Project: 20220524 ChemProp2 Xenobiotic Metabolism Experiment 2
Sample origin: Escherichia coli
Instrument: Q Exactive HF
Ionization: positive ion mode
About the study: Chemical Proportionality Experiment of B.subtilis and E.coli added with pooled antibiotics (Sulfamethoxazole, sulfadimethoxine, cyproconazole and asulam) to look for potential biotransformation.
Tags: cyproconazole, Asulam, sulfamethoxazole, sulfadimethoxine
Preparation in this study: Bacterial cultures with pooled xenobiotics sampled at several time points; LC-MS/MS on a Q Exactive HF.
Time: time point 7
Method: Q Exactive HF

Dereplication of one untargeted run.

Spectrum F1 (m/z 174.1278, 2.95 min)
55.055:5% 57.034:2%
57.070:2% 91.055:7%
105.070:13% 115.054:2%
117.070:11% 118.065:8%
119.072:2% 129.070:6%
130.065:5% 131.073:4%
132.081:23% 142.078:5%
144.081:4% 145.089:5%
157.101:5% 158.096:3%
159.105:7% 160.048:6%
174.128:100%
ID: The ion is C12H16N+. Estimated probability 1.00.
Fragment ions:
- 55.055 C4H7+
- 57.070 C4H9+
- 91.055 C7H7+ (loss of C5H9N)
- 105.070 C8H9+ (loss of C4H7N)
- 115.054 C9H7+ (loss of C3H9N)
- 117.070 C9H9+ (loss of C3H7N)
- 118.065 C8H8N+ (loss of C4H8)
- 129.070 C10H9+ (loss of C2H7N)
- 130.065 C9H8N+ (loss of C3H8)
- 131.073 C9H9N+•
- 132.081 C9H10N+ (loss of C3H6)
- 142.078 C11H10+•
- 144.081 C10H10N+ (loss of C2H6)
- 145.089 C10H11N+•
- 157.101 C12H13+ (loss of NH3)
- 158.096 C11H12N+ (loss of CH4)
- 159.105 C11H13N+•
- 174.128 C12H16N+ precursor

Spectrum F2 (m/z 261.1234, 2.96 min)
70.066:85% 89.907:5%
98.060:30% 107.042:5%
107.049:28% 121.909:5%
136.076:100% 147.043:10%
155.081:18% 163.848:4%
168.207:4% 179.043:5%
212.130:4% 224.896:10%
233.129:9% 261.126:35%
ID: [M+H]+ of cyclo(tyrosyl-prolyl) (C14H16N2O3); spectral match. O=C1C(Cc2ccc(O)cc2)N=C(O)C2CCCN12. Belongs to Organic acids and derivatives / Carboxylic acids and derivatives.
Fragment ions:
- 70.066 C4H8N+ pyrrolinium (proline/pyrrolidine immonium)
- 98.060 C5H8NO+
- 107.049 C7H7O+ hydroxybenzyl
- 136.076 C8H10NO+ tyrosine immonium
- 147.043 C9H7O2+
- 155.081 C7H11N2O2+ from *C1N=C(O)C2CCCN2C1=O
- 233.129 C13H17N2O2+ (loss of CO)
- 261.126 C14H17N2O3+ precursor

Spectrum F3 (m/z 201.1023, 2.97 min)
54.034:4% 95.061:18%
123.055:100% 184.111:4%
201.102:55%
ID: Ion C12H13N2O+, likely [M+H]+ of C12H12N2O; structure open. Estimated probability 0.97.
Structure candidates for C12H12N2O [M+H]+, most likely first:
- 3-benzyl-5-methyl-1H-pyrazin-2-one, Cc1c[nH]c(=O)c(Cc2ccccc2)n1 (0.19)
- Cc1cnc(Cc2ccccc2)c(=O)[nH]1 (in silico) (0.04)
- something else (0.77)
Fragment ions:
- 95.061 C5H7N2+
- 123.055 C6H7N2O+ (loss of C6H6)
- 201.102 C12H13N2O+ precursor

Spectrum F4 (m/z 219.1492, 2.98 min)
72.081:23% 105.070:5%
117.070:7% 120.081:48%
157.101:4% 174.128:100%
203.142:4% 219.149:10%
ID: The ion is C13H19N2O+. Likely class: Carboxylic acids and derivatives. Estimated probability 1.00.
Fragment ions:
- 72.081 C4H10N+
- 105.070 C8H9+
- 117.070 C9H9+
- 120.081 C8H10N+ (loss of C5H9NO)
- 174.128 C12H16N+ (loss of CH3NO)
- 219.149 C13H19N2O+ precursor

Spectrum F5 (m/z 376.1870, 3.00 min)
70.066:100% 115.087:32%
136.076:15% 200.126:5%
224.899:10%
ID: Ion C19H26N3O5+, likely [M+H]+ of C19H25N3O5; structure open. Likely class: Carboxylic acids and derivatives. Estimated probability 0.97.
Structure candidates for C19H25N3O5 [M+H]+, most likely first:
- CC(C)C(=O)C(=O)NC(Cc1ccc(O)cc1)C(=O)N1CCCC1C(N)=O (in silico) (0.14)
- something else (0.86)
Fragment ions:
- 70.066 C4H8N+
- 115.087 C5H11N2O+
- 136.076 C8H10NO+

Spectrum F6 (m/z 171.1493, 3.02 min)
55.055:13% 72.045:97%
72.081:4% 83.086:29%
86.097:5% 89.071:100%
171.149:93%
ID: Ion C9H19N2O+, likely [M+H]+ of C9H18N2O; structure open. Estimated probability 0.94.
Structure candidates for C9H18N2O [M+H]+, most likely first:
- 3-Cyclohexyl-1,1-dimethylurea, CN(C)C(=O)NC1CCCCC1 (0.38)
- something else (0.62)
Fragment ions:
- 55.055 C4H7+
- 72.045 C3H6NO+ (loss of C6H13N)
- 83.086 C6H11+ (loss of C3H8N2O)
- 86.097 C5H12N+ (loss of C4H7NO)
- 89.071 C3H9N2O+ (loss of C6H10)
- 171.149 C9H19N2O+ precursor

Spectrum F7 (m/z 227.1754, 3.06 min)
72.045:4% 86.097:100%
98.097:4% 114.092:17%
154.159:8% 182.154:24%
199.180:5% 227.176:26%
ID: The ion is C12H23N2O2+. Likely class: Carboxylic acids and derivatives. Estimated probability 1.00.
Fragment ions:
- 72.045 C3H6NO+
- 86.097 C5H12N+
- 114.092 C6H12NO+
- 154.159 C10H20N+ (loss of C2H3NO2)
- 182.154 C11H20NO+ (loss of CH3NO)
- 199.180 C11H23N2O+ (loss of CO)
- 227.176 C12H23N2O2+ precursor

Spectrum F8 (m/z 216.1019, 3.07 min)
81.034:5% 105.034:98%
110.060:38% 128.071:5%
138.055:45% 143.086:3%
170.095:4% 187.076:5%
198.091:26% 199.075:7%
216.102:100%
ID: Ion C13H14NO2+, likely [M+H]+ of C13H13NO2; structure open. Estimated probability 0.96.
Structure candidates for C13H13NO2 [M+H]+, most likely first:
- 5-phenacyl-2,3-dihydro-1H-pyridin-6-one, O=C1NCCC=C1CC(=O)c1ccccc1 (0.50)
- 3-benzoyl-1-ethenylpyrrolidin-2-one, C=CN1CCC(C(=O)c2ccccc2)C1=O (0.06)
- something else (0.44)
Fragment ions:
- 81.034 C5H5O+
- 105.034 C7H5O+
- 110.060 C6H8NO+
- 128.071 C6H10NO2+ (loss of C7H4)
- 138.055 C7H8NO2+ (loss of C6H6)
- 187.076 C12H11O2+ (loss of CH3N)
- 198.091 C13H12NO+ (loss of H2O)
- 199.075 C13H11O2+ (loss of NH3)
- 216.102 C13H14NO2+ precursor

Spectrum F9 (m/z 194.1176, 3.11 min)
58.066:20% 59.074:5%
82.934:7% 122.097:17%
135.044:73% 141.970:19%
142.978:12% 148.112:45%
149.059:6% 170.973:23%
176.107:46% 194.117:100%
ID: Ion C11H16NO2+, likely [M+H]+ of C11H15NO2; structure open. Estimated probability 0.95.
Structure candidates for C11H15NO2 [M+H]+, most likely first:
- 2-phenyl-2-(propylamino)acetic acid, CCCNC(C(=O)O)c1ccccc1 (0.20)
- something else (0.80)
Fragment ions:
- 58.066 C3H8N+
- 122.097 C8H12N+ (loss of C3H4O2)
- 135.044 C8H7O2+ (loss of C3H9N)
- 148.112 C10H14N+ (loss of CH2O2)
- 149.059 C9H9O2+ (loss of C2H7N)
- 176.107 C11H14NO+ (loss of H2O)
- 194.117 C11H16NO2+ precursor

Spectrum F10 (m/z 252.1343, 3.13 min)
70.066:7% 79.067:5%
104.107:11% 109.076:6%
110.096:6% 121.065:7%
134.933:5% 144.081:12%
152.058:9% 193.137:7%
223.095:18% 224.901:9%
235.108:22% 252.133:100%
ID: Ion C12H18N3O3+, likely [M+H]+ of C12H17N3O3; structure open. Estimated probability 0.76.
Fragment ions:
- 70.066 C4H8N+
- 104.107 C5H14NO+
- 109.076 C6H9N2+
- 110.096 C7H12N+
- 121.065 C8H9O+
- 144.081 C10H10N+
- 152.058 C7H8N2O2+•
- 223.095 C10H13N3O3+•
- 235.108 C12H15N2O3+ (loss of NH3)
- 252.133 C12H18N3O3+ precursor

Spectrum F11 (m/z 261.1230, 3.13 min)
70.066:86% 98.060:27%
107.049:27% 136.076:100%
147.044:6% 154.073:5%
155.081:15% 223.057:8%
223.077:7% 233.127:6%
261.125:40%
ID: cyclo(tyrosyl-prolyl), C14H16N2O3, [M+H]+, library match (level 2). SMILES O=C1C(Cc2ccc(O)cc2)N=C(O)C2CCCN12. Compound class: Organic acids and derivatives / Carboxylic acids and derivatives.
Fragment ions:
- 70.066 C4H8N+ pyrrolinium (proline/pyrrolidine immonium)
- 98.060 C5H8NO+
- 107.049 C7H7O+ hydroxybenzyl
- 136.076 C8H10NO+ tyrosine immonium
- 147.044 C9H7O2+
- 155.081 C7H11N2O2+ from *C1N=C(O)C2CCCN2C1=O
- 261.125 C14H17N2O3+ precursor

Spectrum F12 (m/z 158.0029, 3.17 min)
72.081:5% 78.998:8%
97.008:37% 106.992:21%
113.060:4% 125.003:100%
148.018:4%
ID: No confident match or formula.
